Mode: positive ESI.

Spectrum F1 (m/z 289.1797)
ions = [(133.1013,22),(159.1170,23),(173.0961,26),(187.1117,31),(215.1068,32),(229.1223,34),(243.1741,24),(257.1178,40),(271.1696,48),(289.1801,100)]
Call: The ion is C18H25O3+. RT = 580 s.
Peak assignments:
  159.1170: C12H15+
  187.1117: C13H15O+
  215.1068: C14H15O2+
  229.1223: C15H17O2+
  271.1696: C18H23O2+
  289.1801: C18H25O3+ precursor

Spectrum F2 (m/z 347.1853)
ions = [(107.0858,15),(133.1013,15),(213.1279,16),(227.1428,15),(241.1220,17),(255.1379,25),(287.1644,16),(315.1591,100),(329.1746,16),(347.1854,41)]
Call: The ion is C20H27O5+. RT = 580 s.
Peak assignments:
  107.0858: C8H11+
  213.1279: C15H17O+
  255.1379: C17H19O2+
  287.1644: C18H23O3+
  315.1591: C19H23O4+
  329.1746: C20H25O4+
  347.1854: C20H27O5+ precursor

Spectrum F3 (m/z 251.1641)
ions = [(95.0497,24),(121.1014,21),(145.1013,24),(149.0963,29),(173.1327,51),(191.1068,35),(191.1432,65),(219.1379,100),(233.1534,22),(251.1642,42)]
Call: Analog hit: artemisinin | CC1CCC2C(C)C(=O)OC3OC4(C)CCC1C32OO4 | [M+H-H2O]+ | delta -13.9793 | +H2 -O. That gives C15H23O3+. Probably a carbonyl reduced to CH2; the site is not known. The link is tentative. RT = 580 s.
Peak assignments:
  95.0497: C6H7O+
  121.1014: C9H13+
  149.0963: C10H13O+
  173.1327: C13H17+
  191.1068: C12H15O2+
  191.1432: C13H19O+
  219.1379: C14H19O2+
  251.1642: C15H23O3+ precursor

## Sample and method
Source given for the study: environmental samples
Instrument: Q Exactive
Preparation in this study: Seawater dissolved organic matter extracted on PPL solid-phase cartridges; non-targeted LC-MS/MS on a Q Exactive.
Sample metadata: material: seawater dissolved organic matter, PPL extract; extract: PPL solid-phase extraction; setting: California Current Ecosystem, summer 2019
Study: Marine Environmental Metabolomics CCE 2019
